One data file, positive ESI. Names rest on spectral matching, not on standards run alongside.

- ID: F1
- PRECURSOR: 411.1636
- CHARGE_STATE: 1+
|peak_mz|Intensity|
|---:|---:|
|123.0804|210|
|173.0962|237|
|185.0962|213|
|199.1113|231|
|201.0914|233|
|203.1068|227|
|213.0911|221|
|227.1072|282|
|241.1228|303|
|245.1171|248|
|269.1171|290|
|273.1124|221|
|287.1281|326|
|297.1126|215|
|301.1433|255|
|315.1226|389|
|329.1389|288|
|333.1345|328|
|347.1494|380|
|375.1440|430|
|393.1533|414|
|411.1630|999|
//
Ion formula C20H27O9+; adduct and structure open. RT = 225 s.
Fragment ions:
- 411.1630: precursor
- 393.1533: C20H25O8+
- 375.1440: C20H23O7+
- 347.1494: C19H23O6+
- 333.1345: C18H21O6+
- 329.1389: C19H21O5+
- 315.1226: C18H19O5+
- 301.1433: C18H21O4+
- 297.1126: C18H17O4+
- 287.1281: C17H19O4+
- 273.1124: C16H17O4+
- 269.1171: C17H17O3+
- 245.1171: C15H17O3+
- 241.1228: C16H17O2+
- 227.1072: C15H15O2+
- 213.0911: C14H13O2+
- 203.1068: C13H15O2+
- 201.0914: C13H13O2+
- 199.1113: C14H15O+
- 185.0962: C13H13O+
- 173.0962: C12H13O+
- 123.0804: C8H11O+

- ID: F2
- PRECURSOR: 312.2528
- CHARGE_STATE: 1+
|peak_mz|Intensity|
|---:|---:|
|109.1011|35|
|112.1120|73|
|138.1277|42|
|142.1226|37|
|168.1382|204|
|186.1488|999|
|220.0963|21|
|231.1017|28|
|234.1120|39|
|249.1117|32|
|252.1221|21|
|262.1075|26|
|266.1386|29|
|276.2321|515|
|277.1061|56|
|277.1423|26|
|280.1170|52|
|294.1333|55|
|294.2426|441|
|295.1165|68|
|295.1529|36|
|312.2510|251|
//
Likely formula C18H33NO3 ([M+H]+, ion C18H34NO3+). RT = 217 s.
Fragment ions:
- 312.2510: precursor
- 294.2426: C18H32NO2+
- 276.2321: C18H30NO+
- 186.1488: C10H20NO2+
- 168.1382: C10H18NO+
- 138.1277: C9H16N+
- 112.1120: C7H14N+

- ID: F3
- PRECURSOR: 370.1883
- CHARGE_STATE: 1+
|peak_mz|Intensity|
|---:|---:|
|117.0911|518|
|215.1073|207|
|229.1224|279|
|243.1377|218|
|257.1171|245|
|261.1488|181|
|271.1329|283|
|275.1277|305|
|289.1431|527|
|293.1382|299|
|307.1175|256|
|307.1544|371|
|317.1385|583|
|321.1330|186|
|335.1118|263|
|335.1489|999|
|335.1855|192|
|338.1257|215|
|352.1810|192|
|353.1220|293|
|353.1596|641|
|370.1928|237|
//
Likely formula C18H24O7 ([M+NH4]+, ion C18H28NO7+). RT = 235 s.
Fragment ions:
- 353.1596: C18H25O7+
- 335.1489: C18H23O6+
- 321.1330: C17H21O6+
- 317.1385: C18H21O5+
- 307.1544: C17H23O5+
- 307.1175: C16H19O6+
- 293.1382: C16H21O5+
- 289.1431: C17H21O4+
- 275.1277: C16H19O4+
- 271.1329: C17H19O3+
- 261.1488: C16H21O3+
- 257.1171: C16H17O3+
- 243.1377: C16H19O2+
- 229.1224: C15H17O2+
- 117.0911: C6H13O2+

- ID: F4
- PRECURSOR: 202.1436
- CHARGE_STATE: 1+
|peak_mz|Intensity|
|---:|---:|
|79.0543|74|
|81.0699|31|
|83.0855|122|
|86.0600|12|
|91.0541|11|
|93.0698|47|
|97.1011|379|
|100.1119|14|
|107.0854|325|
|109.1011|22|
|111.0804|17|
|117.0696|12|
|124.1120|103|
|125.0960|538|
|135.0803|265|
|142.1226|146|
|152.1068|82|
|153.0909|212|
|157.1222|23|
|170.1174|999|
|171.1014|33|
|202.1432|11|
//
Ion formula C10H20NO3+; adduct and structure open. Class: Fatty Acyls. RT = 238 s.
Fragment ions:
- 202.1432: precursor
- 170.1174: C9H16NO2+
- 153.0909: C9H13O2+
- 152.1068: C9H14NO+
- 142.1226: C8H16NO+
- 135.0803: C9H11O+
- 125.0960: C8H13O+
- 124.1120: C8H14N+
- 107.0854: C8H11+
- 97.1011: C7H13+
- 93.0698: C7H9+
- 83.0855: C6H11+
- 79.0543: C6H7+

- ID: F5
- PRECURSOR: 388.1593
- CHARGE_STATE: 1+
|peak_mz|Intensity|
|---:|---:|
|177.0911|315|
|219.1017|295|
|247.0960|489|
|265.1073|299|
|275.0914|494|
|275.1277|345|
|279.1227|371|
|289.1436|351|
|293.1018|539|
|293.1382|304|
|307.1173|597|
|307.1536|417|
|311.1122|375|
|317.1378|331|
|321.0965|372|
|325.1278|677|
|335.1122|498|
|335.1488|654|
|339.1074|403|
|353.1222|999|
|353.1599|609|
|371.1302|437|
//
Likely formula C17H22O9 ([M+NH4]+, ion C17H26NO9+). Class: Prenol lipids. RT = 211 s.
Fragment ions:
- 353.1222: C17H21O8+
- 339.1074: C16H19O8+
- 335.1122: C17H19O7+
- 325.1278: C16H21O7+
- 321.0965: C16H17O7+
- 311.1122: C15H19O7+
- 307.1173: C16H19O6+
- 293.1382: C16H21O5+
- 293.1018: C15H17O6+
- 279.1227: C15H19O5+
- 275.1277: C16H19O4+
- 275.0914: C15H15O5+
- 265.1073: C14H17O5+
- 247.0960: C14H15O4+
- 219.1017: C13H15O3+
- 177.0911: C11H13O2+

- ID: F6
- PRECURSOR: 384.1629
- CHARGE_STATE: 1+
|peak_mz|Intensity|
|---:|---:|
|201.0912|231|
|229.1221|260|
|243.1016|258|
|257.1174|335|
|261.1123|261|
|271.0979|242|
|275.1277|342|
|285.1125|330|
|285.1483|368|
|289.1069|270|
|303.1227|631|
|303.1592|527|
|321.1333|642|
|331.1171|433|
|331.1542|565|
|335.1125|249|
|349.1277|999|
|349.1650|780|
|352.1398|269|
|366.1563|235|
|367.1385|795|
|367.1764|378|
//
Ion formula C18H26NO8+; adduct and structure open. RT = 225 s.
Fragment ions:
- 367.1385: C18H23O8+
- 366.1563: C18H24NO7+
- 352.1398: C17H22NO7+
- 349.1277: C18H21O7+
- 335.1125: C17H19O7+
- 331.1171: C18H19O6+
- 321.1333: C17H21O6+
- 303.1227: C17H19O5+
- 289.1069: C16H17O5+
- 285.1125: C17H17O4+
- 275.1277: C16H19O4+
- 271.0979: C16H15O4+
- 261.1123: C15H17O4+
- 257.1174: C16H17O3+
- 243.1016: C15H15O3+
- 229.1221: C15H17O2+
- 201.0912: C13H13O2+

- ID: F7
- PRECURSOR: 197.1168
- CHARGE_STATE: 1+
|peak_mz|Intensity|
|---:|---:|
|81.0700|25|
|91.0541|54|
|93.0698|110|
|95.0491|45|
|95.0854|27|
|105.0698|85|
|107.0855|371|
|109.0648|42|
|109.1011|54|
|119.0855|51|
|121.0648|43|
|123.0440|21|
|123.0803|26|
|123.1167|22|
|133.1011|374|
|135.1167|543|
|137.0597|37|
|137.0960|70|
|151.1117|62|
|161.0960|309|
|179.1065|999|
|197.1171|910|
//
Loliolide, C11H16O3, [M+H]+, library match (level 2). SMILES CC1(C)CC(O)CC2(C)OC(=O)C=C12 Isomers are not excluded. Compound class: Benzofurans. RT = 221 s.
Fragment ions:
- 197.1171: precursor
- 179.1065: C11H15O2+
- 161.0960: C11H13O+
- 151.1117: C10H15O+
- 137.0960: C9H13O+
- 137.0597: C8H9O2+
- 135.1167: C10H15+
- 133.1011: C10H13+
- 123.1167: C9H15+
- 123.0803: C8H11O+
- 123.0440: C7H7O2+
- 121.0648: C8H9O+
- 119.0855: C9H11+
- 109.1011: C8H13+
- 109.0648: C7H9O+
- 107.0855: C8H11+
- 105.0698: C8H9+
- 95.0854: C7H11+
- 95.0491: C6H7O+
- 93.0698: C7H9+
- 91.0541: C7H7+
- 81.0700: C6H9+

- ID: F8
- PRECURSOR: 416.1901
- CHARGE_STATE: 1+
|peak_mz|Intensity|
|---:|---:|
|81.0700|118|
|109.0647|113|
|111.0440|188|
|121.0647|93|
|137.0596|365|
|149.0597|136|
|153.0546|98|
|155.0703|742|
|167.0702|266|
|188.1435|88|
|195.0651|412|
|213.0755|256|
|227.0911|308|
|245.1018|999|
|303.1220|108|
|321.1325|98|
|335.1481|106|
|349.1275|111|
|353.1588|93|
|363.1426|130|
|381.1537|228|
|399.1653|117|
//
Likely formula C19H26O9 ([M+NH4]+, ion C19H30NO9+). RT = 236 s.
Fragment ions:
- 399.1653: C19H27O9+
- 381.1537: C19H25O8+
- 363.1426: C19H23O7+
- 353.1588: C18H25O7+
- 349.1275: C18H21O7+
- 335.1481: C18H23O6+
- 321.1325: C17H21O6+
- 303.1220: C17H19O5+
- 245.1018: C11H17O6+
- 227.0911: C11H15O5+
- 213.0755: C10H13O5+
- 195.0651: C10H11O4+
- 188.1435: C13H18N+
- 167.0702: C9H11O3+
- 155.0703: C8H11O3+
- 153.0546: C8H9O3+
- 149.0597: C9H9O2+
- 137.0596: C8H9O2+
- 121.0647: C8H9O+
- 111.0440: C6H7O2+
- 109.0647: C7H9O+
- 81.0700: C6H9+

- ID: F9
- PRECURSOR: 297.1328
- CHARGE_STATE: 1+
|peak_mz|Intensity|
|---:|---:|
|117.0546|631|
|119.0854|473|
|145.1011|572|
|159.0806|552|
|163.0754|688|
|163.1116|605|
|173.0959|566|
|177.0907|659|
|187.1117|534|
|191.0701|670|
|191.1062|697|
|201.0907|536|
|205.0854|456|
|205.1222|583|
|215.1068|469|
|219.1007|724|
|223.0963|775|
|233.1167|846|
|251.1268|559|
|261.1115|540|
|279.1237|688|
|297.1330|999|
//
Likely formula C15H20O6 ([M+H]+, ion C15H21O6+). RT = 207 s.
Fragment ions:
- 297.1330: precursor
- 279.1237: C15H19O5+
- 261.1115: C15H17O4+
- 251.1268: C14H19O4+
- 233.1167: C14H17O3+
- 223.0963: C12H15O4+
- 219.1007: C13H15O3+
- 215.1068: C14H15O2+
- 205.1222: C13H17O2+
- 205.0854: C12H13O3+
- 201.0907: C13H13O2+
- 191.1062: C12H15O2+
- 191.0701: C11H11O3+
- 187.1117: C13H15O+
- 177.0907: C11H13O2+
- 173.0959: C12H13O+
- 163.1116: C11H15O+
- 163.0754: C10H11O2+
- 159.0806: C11H11O+
- 145.1011: C11H13+
- 119.0854: C9H11+
- 117.0546: C5H9O3+

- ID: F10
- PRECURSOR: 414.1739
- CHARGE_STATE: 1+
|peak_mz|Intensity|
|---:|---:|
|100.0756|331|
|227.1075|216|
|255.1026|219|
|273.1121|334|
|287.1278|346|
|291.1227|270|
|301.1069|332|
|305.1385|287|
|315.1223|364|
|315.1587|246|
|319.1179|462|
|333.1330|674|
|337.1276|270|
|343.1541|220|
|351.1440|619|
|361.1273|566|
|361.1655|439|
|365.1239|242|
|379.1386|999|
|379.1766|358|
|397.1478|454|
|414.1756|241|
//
Ion formula C19H28NO9+; adduct and structure open. RT = 214 s.
Fragment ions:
- 414.1756: precursor
- 397.1478: C19H25O9+
- 379.1386: C19H23O8+
- 365.1239: C18H21O8+
- 361.1273: C19H21O7+
- 351.1440: C18H23O7+
- 337.1276: C17H21O7+
- 333.1330: C18H21O6+
- 319.1179: C17H19O6+
- 315.1223: C18H19O5+
- 305.1385: C17H21O5+
- 301.1069: C17H17O5+
- 291.1227: C16H19O5+
- 287.1278: C17H19O4+
- 273.1121: C16H17O4+
- 255.1026: C16H15O3+
- 227.1075: C15H15O2+

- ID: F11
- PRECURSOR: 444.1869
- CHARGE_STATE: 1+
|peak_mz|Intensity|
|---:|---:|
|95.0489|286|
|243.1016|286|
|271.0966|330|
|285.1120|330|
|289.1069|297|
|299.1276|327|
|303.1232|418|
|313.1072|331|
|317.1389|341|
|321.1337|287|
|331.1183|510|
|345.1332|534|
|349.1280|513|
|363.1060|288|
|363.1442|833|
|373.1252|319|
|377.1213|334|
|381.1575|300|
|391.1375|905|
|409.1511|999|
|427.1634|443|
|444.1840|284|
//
Likely formula C20H26O10 ([M+NH4]+, ion C20H30NO10+). RT = 206 s.
Fragment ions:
- 444.1840: precursor
- 409.1511: C20H25O9+
- 391.1375: C20H23O8+
- 377.1213: C19H21O8+
- 363.1442: C19H23O7+
- 363.1060: C18H19O8+
- 349.1280: C18H21O7+
- 345.1332: C19H21O6+
- 331.1183: C18H19O6+
- 321.1337: C17H21O6+
- 317.1389: C18H21O5+
- 313.1072: C18H17O5+
- 303.1232: C17H19O5+
- 299.1276: C18H19O4+
- 285.1120: C17H17O4+
- 243.1016: C15H15O3+
- 95.0489: C6H7O+

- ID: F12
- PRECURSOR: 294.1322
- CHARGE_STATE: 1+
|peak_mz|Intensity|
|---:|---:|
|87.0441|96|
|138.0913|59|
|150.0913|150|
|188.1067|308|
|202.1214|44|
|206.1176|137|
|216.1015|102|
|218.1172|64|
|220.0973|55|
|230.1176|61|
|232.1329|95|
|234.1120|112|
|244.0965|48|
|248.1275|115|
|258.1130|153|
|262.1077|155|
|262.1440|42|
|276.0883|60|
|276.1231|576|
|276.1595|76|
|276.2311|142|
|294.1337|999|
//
Ion formula C15H20NO5+; adduct and structure open. RT = 216 s.
Fragment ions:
- 294.1337: precursor
- 276.1231: C15H18NO4+
- 262.1077: C14H16NO4+
- 258.1130: C15H16NO3+
- 248.1275: C14H18NO3+
- 244.0965: C14H14NO3+
- 234.1120: C13H16NO3+
- 232.1329: C14H18NO2+
- 230.1176: C14H16NO2+
- 220.0973: C12H14NO3+
- 218.1172: C13H16NO2+
- 216.1015: C13H14NO2+
- 206.1176: C12H16NO2+
- 188.1067: C12H14NO+
- 150.0913: C9H12NO+
- 138.0913: C8H12NO+
- 87.0441: C4H7O2+

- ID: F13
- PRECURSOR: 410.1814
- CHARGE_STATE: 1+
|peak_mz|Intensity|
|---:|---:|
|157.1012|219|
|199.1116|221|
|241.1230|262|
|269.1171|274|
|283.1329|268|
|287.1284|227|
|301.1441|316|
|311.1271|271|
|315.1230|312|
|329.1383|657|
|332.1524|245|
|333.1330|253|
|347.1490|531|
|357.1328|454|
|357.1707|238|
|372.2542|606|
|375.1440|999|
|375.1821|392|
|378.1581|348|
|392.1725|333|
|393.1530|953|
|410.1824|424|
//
Likely formula C20H24O8 ([M+NH4]+, ion C20H28NO8+). RT = 235 s.
Fragment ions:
- 410.1824: precursor
- 393.1530: C20H25O8+
- 375.1440: C20H23O7+
- 357.1328: C20H21O6+
- 347.1490: C19H23O6+
- 333.1330: C18H21O6+
- 329.1383: C19H21O5+
- 315.1230: C18H19O5+
- 311.1271: C19H19O4+
- 301.1441: C18H21O4+
- 287.1284: C17H19O4+
- 283.1329: C18H19O3+
- 269.1171: C17H17O3+
- 241.1230: C16H17O2+
- 199.1116: C14H15O+
- 157.1012: C12H13+

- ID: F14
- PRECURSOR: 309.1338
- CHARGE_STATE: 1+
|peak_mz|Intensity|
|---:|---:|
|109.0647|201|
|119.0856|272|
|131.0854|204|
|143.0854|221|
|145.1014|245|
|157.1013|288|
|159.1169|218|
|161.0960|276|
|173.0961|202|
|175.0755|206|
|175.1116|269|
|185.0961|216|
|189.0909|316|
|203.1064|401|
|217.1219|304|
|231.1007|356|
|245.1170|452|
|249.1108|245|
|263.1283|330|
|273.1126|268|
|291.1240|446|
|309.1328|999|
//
Ion formula C16H21O6+; adduct and structure open. RT = 221 s.
Fragment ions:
- 309.1328: precursor
- 291.1240: C16H19O5+
- 273.1126: C16H17O4+
- 263.1283: C15H19O4+
- 245.1170: C15H17O3+
- 231.1007: C14H15O3+
- 217.1219: C14H17O2+
- 203.1064: C13H15O2+
- 189.0909: C12H13O2+
- 185.0961: C13H13O+
- 175.1116: C12H15O+
- 175.0755: C11H11O2+
- 173.0961: C12H13O+
- 161.0960: C11H13O+
- 159.1169: C12H15+
- 157.1013: C12H13+
- 145.1014: C11H13+
- 143.0854: C11H11+
- 131.0854: C10H11+
- 119.0856: C9H11+
- 109.0647: C7H9O+

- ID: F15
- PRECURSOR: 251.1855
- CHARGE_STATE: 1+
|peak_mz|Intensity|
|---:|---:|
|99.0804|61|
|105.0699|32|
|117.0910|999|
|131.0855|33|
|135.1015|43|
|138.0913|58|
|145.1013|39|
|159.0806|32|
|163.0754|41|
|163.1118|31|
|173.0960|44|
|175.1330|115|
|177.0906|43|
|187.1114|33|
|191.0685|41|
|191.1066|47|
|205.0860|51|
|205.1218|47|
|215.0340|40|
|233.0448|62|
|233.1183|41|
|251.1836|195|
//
Likely formula C12H26O5 ([M+H]+, ion C12H27O5+). Class: Organooxygen compounds. RT = 204 s.
Fragment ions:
- 251.1836: precursor
- 175.1330: C9H19O3+
- 135.1015: C6H15O3+
- 117.0910: C6H13O2+
- 99.0804: C6H11O+

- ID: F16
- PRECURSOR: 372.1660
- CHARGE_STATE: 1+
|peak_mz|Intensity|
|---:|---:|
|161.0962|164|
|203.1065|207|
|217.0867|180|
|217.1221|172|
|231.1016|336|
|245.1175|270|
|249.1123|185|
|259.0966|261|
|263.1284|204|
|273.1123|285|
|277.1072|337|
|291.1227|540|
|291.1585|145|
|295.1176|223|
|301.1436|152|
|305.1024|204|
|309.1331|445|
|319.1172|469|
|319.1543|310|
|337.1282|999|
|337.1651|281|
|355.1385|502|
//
Likely formula C17H22O8 ([M+NH4]+, ion C17H26NO8+). RT = 208 s.
Fragment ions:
- 355.1385: C17H23O8+
- 337.1282: C17H21O7+
- 319.1172: C17H19O6+
- 309.1331: C16H21O6+
- 305.1024: C16H17O6+
- 295.1176: C15H19O6+
- 291.1227: C16H19O5+
- 277.1072: C15H17O5+
- 273.1123: C16H17O4+
- 263.1284: C15H19O4+
- 259.0966: C15H15O4+
- 249.1123: C14H17O4+
- 245.1175: C15H17O3+
- 231.1016: C14H15O3+
- 217.1221: C14H17O2+
- 203.1065: C13H15O2+
- 161.0962: C11H13O+

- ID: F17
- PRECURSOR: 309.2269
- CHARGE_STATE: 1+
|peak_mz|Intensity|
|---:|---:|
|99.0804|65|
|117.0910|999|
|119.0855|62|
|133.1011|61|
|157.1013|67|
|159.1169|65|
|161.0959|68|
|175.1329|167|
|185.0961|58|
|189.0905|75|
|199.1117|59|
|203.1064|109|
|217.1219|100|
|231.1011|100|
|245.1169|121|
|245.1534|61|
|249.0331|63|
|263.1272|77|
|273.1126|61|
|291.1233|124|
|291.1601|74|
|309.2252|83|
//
Likely formula C15H32O6 ([M+H]+, ion C15H33O6+). RT = 228 s.
Fragment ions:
- 309.2252: precursor
- 175.1329: C9H19O3+
- 161.0959: C11H13O+
- 159.1169: C12H15+
- 157.1013: C12H13+
- 133.1011: C10H13+
- 119.0855: C9H11+
- 117.0910: C6H13O2+
- 99.0804: C6H11O+

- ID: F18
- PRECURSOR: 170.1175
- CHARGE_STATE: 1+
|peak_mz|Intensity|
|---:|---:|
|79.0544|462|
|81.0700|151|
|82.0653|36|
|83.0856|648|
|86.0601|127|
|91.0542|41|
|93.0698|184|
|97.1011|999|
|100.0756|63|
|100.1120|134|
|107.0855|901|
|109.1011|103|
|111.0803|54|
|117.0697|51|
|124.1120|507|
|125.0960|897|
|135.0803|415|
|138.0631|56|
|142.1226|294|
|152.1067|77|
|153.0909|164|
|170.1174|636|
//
Ion formula C9H16NO2+; adduct and structure open. Possibly formed in the source. RT = 237 s.
Fragment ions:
- 170.1174: precursor
- 153.0909: C9H13O2+
- 152.1067: C9H14NO+
- 142.1226: C8H16NO+
- 135.0803: C9H11O+
- 125.0960: C8H13O+
- 124.1120: C8H14N+
- 117.0697: C9H9+
- 111.0803: C7H11O+
- 109.1011: C8H13+
- 107.0855: C8H11+
- 100.1120: C6H14N+
- 100.0756: C5H10NO+
- 97.1011: C7H13+
- 93.0698: C7H9+
- 91.0542: C7H7+
- 86.0601: C4H8NO+
- 83.0856: C6H11+
- 81.0700: C6H9+
- 79.0544: C6H7+

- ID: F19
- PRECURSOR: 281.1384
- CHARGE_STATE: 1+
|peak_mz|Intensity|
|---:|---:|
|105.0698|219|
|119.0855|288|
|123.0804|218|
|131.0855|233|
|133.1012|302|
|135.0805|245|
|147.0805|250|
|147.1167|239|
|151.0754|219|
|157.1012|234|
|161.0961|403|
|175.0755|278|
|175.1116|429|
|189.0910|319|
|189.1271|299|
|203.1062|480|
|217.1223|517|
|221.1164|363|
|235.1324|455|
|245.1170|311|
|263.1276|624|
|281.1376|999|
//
Likely formula C15H20O5 ([M+H]+, ion C15H21O5+). RT = 239 s.
Fragment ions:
- 281.1376: precursor
- 263.1276: C15H19O4+
- 245.1170: C15H17O3+
- 235.1324: C14H19O3+
- 221.1164: C13H17O3+
- 217.1223: C14H17O2+
- 203.1062: C13H15O2+
- 189.1271: C13H17O+
- 189.0910: C12H13O2+
- 175.1116: C12H15O+
- 175.0755: C11H11O2+
- 161.0961: C11H13O+
- 157.1012: C12H13+
- 151.0754: C9H11O2+
- 147.1167: C11H15+
- 147.0805: C10H11O+
- 135.0805: C9H11O+
- 133.1012: C10H13+
- 131.0855: C10H11+
- 123.0804: C8H11O+
- 119.0855: C9H11+
- 105.0698: C8H9+

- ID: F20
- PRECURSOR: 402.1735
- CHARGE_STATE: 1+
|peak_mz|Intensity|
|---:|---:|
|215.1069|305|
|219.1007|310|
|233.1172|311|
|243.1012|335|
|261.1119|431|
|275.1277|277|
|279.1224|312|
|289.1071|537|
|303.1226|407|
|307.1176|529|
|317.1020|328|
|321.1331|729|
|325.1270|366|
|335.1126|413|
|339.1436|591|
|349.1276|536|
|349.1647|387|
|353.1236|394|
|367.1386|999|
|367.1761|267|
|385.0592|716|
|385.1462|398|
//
Likely formula C18H24O9 ([M+NH4]+, ion C18H28NO9+). RT = 221 s.
Fragment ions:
- 367.1386: C18H23O8+
- 353.1236: C17H21O8+
- 349.1276: C18H21O7+
- 339.1436: C17H23O7+
- 335.1126: C17H19O7+
- 325.1270: C16H21O7+
- 321.1331: C17H21O6+
- 317.1020: C17H17O6+
- 307.1176: C16H19O6+
- 303.1226: C17H19O5+
- 289.1071: C16H17O5+
- 279.1224: C15H19O5+
- 275.1277: C16H19O4+
- 261.1119: C15H17O4+
- 243.1012: C15H15O3+
- 233.1172: C14H17O3+
- 219.1007: C13H15O3+
- 215.1069: C14H15O2+

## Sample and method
Source given for the study: environmental samples
MS platform: Q Exactive
Study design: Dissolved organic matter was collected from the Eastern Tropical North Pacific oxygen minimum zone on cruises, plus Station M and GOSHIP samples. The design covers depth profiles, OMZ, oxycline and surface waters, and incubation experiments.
Extract: solid phase extraction (PPL), methanol
Material: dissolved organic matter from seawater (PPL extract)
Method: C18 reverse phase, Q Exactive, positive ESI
Study: Lab ETNP 2017 and 2018
